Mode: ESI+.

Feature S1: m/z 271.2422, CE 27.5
67.0551   21 C5H7+, 81.0706   45 C6H9+, 93.0705   24 C7H9+, 95.0862   44 C7H11+, 105.0704   27 C8H9+, 107.0860   29 C8H11+, 109.1016   31 C8H13+, 119.0859   29 C9H11+, 121.1015   19 C9H13+, 133.1014   18 C10H13+, 147.1171   18 C11H15+, 161.1326   20 C12H17+, 175.1483   24 C13H19+ (loss of C7H12), 271.2421   100 precursor.
Ion formula C20H31+; adduct and structure open. (p = 1.00).

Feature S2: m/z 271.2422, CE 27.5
69.0707   25 C5H9+, 81.0706   41 C6H9+, 93.0705   25 C7H9+, 95.0862   34 C7H11+, 105.0704   49 C8H9+, 107.0860   25 C8H11+, 109.1017   20 C8H13+, 119.0860   25 C9H11+, 121.1015   17 C9H13+, 133.1013   16 C10H13+, 161.1326   19 C12H17+, 175.1483   15 C13H19+ (loss of C7H12), 215.1798   15 C16H23+ (loss of C4H8), 271.2422   100 precursor.
Ion formula C20H31+; adduct and structure open. (p = 1.00).

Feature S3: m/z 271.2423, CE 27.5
67.0551   22 C5H7+, 69.0707   46 C5H9+, 81.0706   51 C6H9+, 93.0706   27 C7H9+, 95.0862   44 C7H11+, 105.0704   52 C8H9+, 107.0862   25 C8H11+, 111.1172   30 C8H15+, 119.0859   38 C9H11+, 133.1014   31 C10H13+, 147.1169   23 C11H15+, 161.1327   46 C12H17+, 175.1483   34 C13H19+ (loss of C7H12), 271.2422   100 precursor.
Ion formula C20H31+; adduct and structure open. (p = 1.00).

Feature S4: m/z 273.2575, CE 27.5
67.0551   35 C5H7+, 69.0707   35 C5H9+, 81.0706   76 C6H9+, 93.0704   46 C7H9+, 95.0861   98 C7H11+, 105.0704   23 C8H9+, 107.0860   52 C8H11+, 109.1016   55 C8H13+, 121.1015   35 C9H13+, 123.1170   26 C9H15+, 135.1169   25 C10H15+, 149.1326   54 C11H17+, 163.1482   46 C12H19+, 273.2578   100 precursor.
Ion formula C20H33+; adduct and structure open. (p = 1.00).

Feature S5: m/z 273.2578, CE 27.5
69.0707   40 C5H9+, 81.0706   81 C6H9+, 93.0705   44 C7H9+, 95.0861   84 C7H11+, 105.0704   36 C8H9+, 107.0860   65 C8H11+, 109.1016   60 C8H13+, 119.0859   30 C9H11+, 121.1015   53 C9H13+, 123.1172   39 C9H15+, 135.1170   34 C10H15+, 149.1327   46 C11H17+, 161.1326   28 C12H17+, 273.2578   100 precursor.
Ion formula C20H33+; adduct and structure open. (p = 1.00).

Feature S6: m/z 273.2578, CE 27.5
67.0551   30 C5H7+, 69.0707   28 C5H9+, 81.0707   77 C6H9+, 93.0705   43 C7H9+, 95.0862   78 C7H11+, 105.0704   22 C8H9+, 107.0860   46 C8H11+, 109.1017   63 C8H13+, 121.1015   33 C9H13+, 123.1171   29 C9H15+, 135.1175   21 C10H15+, 149.1326   45 C11H17+, 163.1483   44 C12H19+, 273.2578   100 precursor.
Ion formula C20H33+; adduct and structure open. (p = 1.00).

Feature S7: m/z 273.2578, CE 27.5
69.0707   40 C5H9+, 81.0706   81 C6H9+, 93.0705   44 C7H9+, 95.0861   84 C7H11+, 105.0704   36 C8H9+, 107.0860   65 C8H11+, 109.1016   60 C8H13+, 119.0859   30 C9H11+, 121.1015   53 C9H13+, 123.1172   39 C9H15+, 135.1170   34 C10H15+, 149.1327   46 C11H17+, 161.1326   28 C12H17+, 273.2578   100 precursor.
Ion formula C20H33+; adduct and structure open. (p = 1.00).

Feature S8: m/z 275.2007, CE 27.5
69.0707   14 C5H9+, 93.0705   10 C7H9+, 105.0704   10 C8H9+, 107.0859   9 C8H11+, 111.0809   19 C7H11O+, 119.0859   10 C9H11+, 123.0807   13 C8H11O+, 131.0857   13 C10H11+, 135.0806   24 C9H11O+, 147.1169   9 C11H15+, 171.1169   15 C13H15+, 181.1226   15 C11H17O2+ (loss of C7H10), 191.1432   100 C13H19O+ (loss of C5H8O), 275.2009   39 precursor.
Ion formula C18H27O2+; adduct and structure open. (p = 1.00).
Ranked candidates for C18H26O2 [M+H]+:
0.36 CC(=O)C=CC=C(C)C=CC12OC1(C)CCCC2(C)C
0.17 CC(=O)CCC=C(C)C=CC1=C(C)C(=O)CCC1(C)C
0.04 CC(=O)CCC=C(C)C=CC1C(C)=CC(=O)CC1(C)C
0.04 CC(=O)C=CC1(C)C(C)CCC2(C)C(C)=CC(=O)CC21
0.39 something else

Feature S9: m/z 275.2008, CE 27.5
55.0552   14 C4H7+, 67.0551   23 C5H7+, 79.0550   18 C6H7+, 81.0706   26 C6H9+, 91.0549   41 C7H7+, 93.0705   19 C7H9+, 105.0704   49 C8H9+, 107.0860   14 C8H11+, 119.0860   35 C9H11+, 131.0858   16 C10H11+, 133.1015   36 C10H13+, 145.1013   14 C11H13+, 147.1170   21 C11H15+, 275.2008   100 precursor.
Ion formula C18H27O2+; adduct and structure open. Likely class: Fatty Acyls. (p = 1.00).

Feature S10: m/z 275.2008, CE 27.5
67.0551   17 C5H7+, 79.0549   19 C6H7+, 81.0706   18 C6H9+, 91.0549   39 C7H7+, 93.0705   18 C7H9+, 105.0704   65 C8H9+, 107.0859   17 C8H11+, 119.0859   34 C9H11+, 131.0858   19 C10H11+, 133.1014   36 C10H13+, 145.1013   17 C11H13+, 147.1170   26 C11H15+, 159.1171   14 C12H15+, 275.2008   100 precursor.
Ion formula C18H27O2+; adduct and structure open. Likely class: Fatty Acyls. (p = 1.00).

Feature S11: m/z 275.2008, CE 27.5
67.0551   17 C5H7+, 79.0549   19 C6H7+, 81.0706   18 C6H9+, 91.0549   39 C7H7+, 93.0705   18 C7H9+, 105.0704   65 C8H9+, 107.0859   17 C8H11+, 119.0859   34 C9H11+, 131.0858   19 C10H11+, 133.1014   36 C10H13+, 145.1013   17 C11H13+, 147.1170   26 C11H15+, 159.1171   14 C12H15+, 275.2008   100 precursor.
Ion formula C18H27O2+; adduct and structure open. Likely class: Fatty Acyls. (p = 1.00).

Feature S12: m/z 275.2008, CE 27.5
55.0552   15 C4H7+, 67.0551   18 C5H7+, 79.0550   16 C6H7+, 81.0706   21 C6H9+, 91.0548   44 C7H7+, 93.0705   19 C7H9+, 95.0862   15 C7H11+, 105.0704   66 C8H9+, 119.0859   39 C9H11+, 131.0857   18 C10H11+, 133.1013   43 C10H13+, 145.1013   18 C11H13+, 147.1168   26 C11H15+, 275.2009   100 precursor.
Ion formula C18H27O2+; adduct and structure open. Likely class: Fatty Acyls. (p = 1.00).

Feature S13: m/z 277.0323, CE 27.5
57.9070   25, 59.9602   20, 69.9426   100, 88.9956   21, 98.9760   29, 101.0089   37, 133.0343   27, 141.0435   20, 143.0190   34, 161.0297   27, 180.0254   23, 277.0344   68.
Not annotated.

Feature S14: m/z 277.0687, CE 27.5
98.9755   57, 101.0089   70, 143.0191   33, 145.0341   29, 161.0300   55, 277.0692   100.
No confident match or formula.

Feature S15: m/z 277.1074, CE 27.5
79.0551   51 C6H7+, 91.0549   48 C7H7+, 97.0654   100 C6H9O+, 105.0704   46 C8H9+, 128.0625   44 C10H8+•, 143.0857   48 C11H11+, 163.0390   60 C9H7O3+, 171.0807   49 C12H11O+, 173.0238   50, 185.0964   64 C13H13O+ (loss of C2H4O4), 213.0911   88 C14H13O2+ (loss of CH2O2 + H2O), 215.0704   83 C13H11O3+ (loss of C2H6O2), 259.0969   90 C15H15O4+ (loss of H2O), 277.1083   68 precursor.
Ion formula C15H17O5+; adduct and structure open. (p = 1.00).

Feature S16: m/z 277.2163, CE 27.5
67.0551   35 C5H7+, 79.0550   46 C6H7+, 81.0706   60 C6H9+, 93.0704   67 C7H9+, 95.0861   34 C7H11+, 105.0703   51 C8H9+, 107.0860   49 C8H11+, 109.1015   37 C8H13+, 119.0859   32 C9H11+, 121.1015   54 C9H13+, 133.1013   35 C10H13+, 135.1170   33 C10H15+, 151.1119   36 C10H15O+, 277.2165   100 precursor.
Ion formula C18H29O2+; adduct and structure open. (p = 1.00).

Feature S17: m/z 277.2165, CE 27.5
55.0551   16 C4H7+, 67.0551   34 C5H7+, 69.0708   17 C5H9+, 79.0550   75 C6H7+, 81.0706   37 C6H9+, 91.0549   26 C7H7+, 93.0705   100 C7H9+, 95.0862   24 C7H11+, 105.0704   15 C8H9+, 107.0861   47 C8H11+, 121.1015   45 C9H13+, 135.1170   45 C10H15+, 149.1327   18 C11H17+, 277.2165   51 precursor.
Ion formula C18H29O2+; adduct and structure open. Likely class: Fatty Acyls. (p = 1.00).

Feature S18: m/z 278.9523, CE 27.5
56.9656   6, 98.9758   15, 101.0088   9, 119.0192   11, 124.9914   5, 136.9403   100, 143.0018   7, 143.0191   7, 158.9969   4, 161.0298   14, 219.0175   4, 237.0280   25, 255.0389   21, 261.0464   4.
Not annotated.

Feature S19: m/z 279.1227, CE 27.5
67.0551   58, 91.0549   81 C7H7+, 95.0498   57 C6H7O+, 105.0704   63 C8H9+, 117.0703   69 C9H9+, 119.0860   57 C9H11+, 129.0701   86 C10H9+, 143.0858   97 C11H11+, 145.1015   69 C11H13+, 147.0806   73 C10H11O+, 155.0856   72 C12H11+, 169.1014   100 C13H13+, 197.0963   98 C14H13O+ (loss of CH6O4), 215.1071   85 C14H15O2+ (loss of CH2O2 + H2O).
Level 3: related to the [M+H-H2O]+ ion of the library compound, C=C1C(=O)OC2C1CCC(C)C(CCC(=O)O)C2(C)O, with +O -H2 (+13.9793 Da). That gives C15H19O5+. Suggests CH2 oxidized to a carbonyl. The formula is firmer than the structure.

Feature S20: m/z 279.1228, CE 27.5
128.0623   38 C10H8+•, 129.0700   20 C10H9+, 143.0856   100 C11H11+, 145.1012   23 C11H13+, 155.0857   60 C12H11+, 169.1015   31 C13H13+, 171.1168   20, 173.0963   40 C12H13O+, 197.0965   40 C14H13O+ (loss of CH6O4), 201.0910   40 C13H13O2+ (loss of C2H6O3), 215.1069   87 C14H15O2+ (loss of CH2O2 + H2O), 243.1017   40 C15H15O3+ (loss of 2 H2O), 261.1123   62 C15H17O4+ (loss of H2O), 279.1228   38 precursor.
Level 3: related to the [M+H-H2O]+ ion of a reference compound, C=C1C(=O)OC2C1CCC(C)C(CCC(=O)O)C2(C)O, with +O -H2 (+13.9793 Da). That gives C15H19O5+. The formula is firmer than the structure.

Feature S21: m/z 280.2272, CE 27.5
55.0551   9 C4H7+, 72.0816   100 C4H10N+, 93.0705   8 C7H9+, 95.0861   12 C7H11+, 105.0704   22 C8H9+, 107.0861   11 C8H11+, 114.0917   54 C6H12NO+, 119.0860   18 C9H11+, 121.1015   8 C9H13+, 147.1170   36 C11H15+, 161.1326   9 C12H17+, 203.1796   50 C15H23+ (loss of C2H7NO2), 221.1902   27 C15H25O+ (loss of C2H5NO), 280.2273   28 precursor.
Ion formula C17H30NO2+; adduct and structure open. (p = 0.97).

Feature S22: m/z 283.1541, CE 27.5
55.0551   18 C4H7+, 67.0551   28 C5H7+, 79.0550   39 C6H7+, 81.0706   40 C6H9+, 91.0548   20 C7H7+, 93.0705   64 C7H9+, 95.0861   56 C7H11+, 107.0860   44 C8H11+, 135.1170   52 C10H15+, 145.1013   34 C11H13+, 163.1119   77 C11H15O+, 173.1325   18 C13H17+, 227.1279   100 C12H19O4+ (loss of C3H4O), 283.1534   22 precursor.
Likely formula C15H22O5 ([M+H]+, ion C15H23O5+). (p = 0.81).

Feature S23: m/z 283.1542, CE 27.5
67.0551   25 C5H7+, 79.0550   36 C6H7+, 81.0706   27 C6H9+, 91.0548   19 C7H7+, 93.0705   51 C7H9+, 95.0862   41 C7H11+, 107.0861   33 C8H11+, 121.1016   17 C9H13+, 135.1170   50 C10H15+, 145.1014   38 C11H13+, 163.1120   68 C11H15O+, 181.1224   19 C11H17O2+, 227.1280   100 C12H19O4+ (loss of C3H4O), 283.1539   30 precursor.
Likely formula C15H22O5 ([M+H]+, ion C15H23O5+). (p = 0.81).

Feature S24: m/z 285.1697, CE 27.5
57.0344   31 C3H5O+, 67.0551   28 C5H7+, 79.0550   30 C6H7+, 81.0342   100 C5H5O+, 81.0706   38 C6H9+, 83.0862   34 C6H11+, 85.0291   54 C4H5O2+, 91.0548   37 C7H7+, 95.0497   39 C6H7O+, 105.0704   29 C8H9+, 147.1170   25 C11H15+, 193.1227   81 C12H17O2+ (loss of C3H8O3), 211.1329   46 C12H19O3+ (loss of C3H6O2), 285.1697   39 precursor.
Likely formula C15H24O5 ([M+H]+, ion C15H25O5+). Likely class: Fatty Acyls. (p = 0.73).
Ranked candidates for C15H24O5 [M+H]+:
0.11 O=C(CCCCCCCc1ccco1)OCC(O)CO (in silico)
0.10 CCC=CCC1C(=O)CCC1CC(=O)OCC(O)CO
0.79 something else

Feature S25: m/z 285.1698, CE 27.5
57.0344   17 C3H5O+, 67.0551   25 C5H7+, 79.0550   23 C6H7+, 81.0342   100 C5H5O+, 81.0706   30 C6H9+, 83.0863   25 C6H11+, 85.0291   25 C4H5O2+, 91.0549   24 C7H7+, 95.0497   32 C6H7O+, 105.0703   23 C8H9+, 193.1226   64 C12H17O2+ (loss of C3H8O3), 211.1333   21 C12H19O3+ (loss of C3H6O2), 253.0862   21, 285.1695   17 precursor.
Likely formula C15H24O5 ([M+H]+, ion C15H25O5+). Likely class: Fatty Acyls. (p = 0.72).
Ranked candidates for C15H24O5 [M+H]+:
0.11 O=C(CCCCCCCc1ccco1)OCC(O)CO (in silico)
0.10 CCC=CCC1C(=O)CCC1CC(=O)OCC(O)CO
0.79 something else

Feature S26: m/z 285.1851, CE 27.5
57.0344   8 C3H5O+, 67.0551   20 C5H7+, 81.0706   7 C6H9+, 109.1016   17 C8H13+, 159.0807   7 C11H11O+, 173.0963   15 C12H13O+, 185.0966   6 C13H13O+, 189.0912   26 C12H13O2+ (loss of C7H12), 201.1277   14 C14H17O+ (loss of C5H8O), 203.1068   65 C13H15O2+ (loss of C6H10), 215.1434   8 C15H19O+ (loss of C4H6O), 229.1225   55 C15H17O2+ (loss of C4H8), 243.1382   26 C16H19O2+ (loss of C3H6), 285.1852   100 precursor.
Ion formula C19H25O2+; adduct and structure open. (p = 1.00).

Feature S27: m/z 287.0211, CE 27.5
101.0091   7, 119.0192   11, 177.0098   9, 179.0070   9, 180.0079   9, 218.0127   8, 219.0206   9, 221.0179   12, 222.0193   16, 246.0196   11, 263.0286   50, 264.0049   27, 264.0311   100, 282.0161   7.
Not annotated.

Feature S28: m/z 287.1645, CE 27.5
95.0861   5 C7H11+, 105.0703   6 C8H9+, 145.1013   5 C11H13+, 159.0807   5 C11H11O+, 173.0965   14 C12H13O+, 187.1119   12 C13H15O+, 189.0911   9 C12H13O2+ (loss of C6H10O), 214.0990   8, 215.1078   5 C14H15O2+ (loss of C4H8O), 215.1432   12 C15H19O+ (loss of C3H4O2), 228.1148   7, 241.1952   7, 243.1383   100 C16H19O2+ (loss of C2H4O), 287.1644   46 precursor.
Ion formula C18H23O3+; adduct and structure open. (p = 1.00).

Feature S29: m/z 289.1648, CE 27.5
81.0708   50 C6H9+, 93.0705   75 C7H9+, 95.0862   47 C7H11+, 105.0706   45 C8H9+, 107.0861   36 C8H11+, 121.0651   83 C8H9O+, 147.1171   53 C11H15+, 175.1124   34 C12H15O+, 189.1277   35 C13H17O+, 199.1126   35 C14H15O+ (loss of H10O5), 211.1338   44 C12H19O3+ (loss of C2H6O3), 217.1226   100 C14H17O2+ (loss of H8O4), 235.1332   89 C14H19O3+ (loss of 3 H2O), 253.1442   50 C14H21O4+ (loss of 2 H2O).
Likely formula C14H24O6 ([M+H]+, ion C14H25O6+). (p = 0.98).
Ranked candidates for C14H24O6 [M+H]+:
0.30 3,10-dihydroxy-4,9-dimethyldodec-6-enedioic acid, CC(CC=CCC(C)C(O)CC(=O)O)C(O)CC(=O)O
0.70 something else

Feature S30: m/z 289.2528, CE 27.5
55.0552   18 C4H7+, 67.0552   17 C5H7+, 69.0708   62 C5H9+, 81.0707   72 C6H9+, 93.0706   39 C7H9+, 95.0862   29 C7H11+, 105.0704   20 C8H9+, 107.0860   32 C8H11+, 109.1016   22 C8H13+, 121.1017   17 C9H13+, 123.1172   21 C9H15+, 133.1015   16 C10H13+, 165.1276   22 C11H17O+, 289.2529   100 precursor.
Ion formula C20H33O+; adduct and structure open. (p = 1.00).

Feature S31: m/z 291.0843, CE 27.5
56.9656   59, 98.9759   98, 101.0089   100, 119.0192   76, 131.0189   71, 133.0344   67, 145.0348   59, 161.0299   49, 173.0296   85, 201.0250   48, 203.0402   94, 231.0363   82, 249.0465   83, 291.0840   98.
Unassigned.

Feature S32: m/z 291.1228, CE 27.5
67.0551   38 C5H7+, 69.0707   48 C5H9+, 81.0706   100 C6H9+, 91.0549   38 C7H7+, 93.0705   38 C7H9+, 95.0861   83 C7H11+, 105.0704   37 C8H9+, 107.0860   36 C8H11+, 109.1017   51 C8H13+, 123.1171   47 C9H15+, 143.0858   47 C11H11+, 171.0806   40 C12H11O+, 185.0963   54 C13H13O+, 213.0912   61 C14H13O2+ (loss of C2H6O3).
Ion formula C16H19O5+; adduct and structure open. (p = 0.99).

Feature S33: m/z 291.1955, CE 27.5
81.0706   7 C6H9+, 93.0705   9 C7H9+, 95.0861   15 C7H11+, 105.0704   9 C8H9+, 107.0859   7 C8H11+, 111.0809   30 C7H11O+, 123.0807   36 C8H11O+, 145.1013   11 C11H13+, 151.0755   100 C9H11O2+, 189.1274   28 C13H17O+, 197.1175   13 C11H17O3+ (loss of C7H10), 207.1380   62 C13H19O2+ (loss of C5H8O), 233.1535   12 C15H21O2+ (loss of C3H6O), 291.1959   37 precursor.
Ion formula C18H27O3+; adduct and structure open. (p = 0.99).

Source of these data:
Species named by the depositors: Helianthus annuus
Acquired on: Q Exactive
Title: Reference metabolome of Helianthus annuus, several tissues, redundant spectra removed
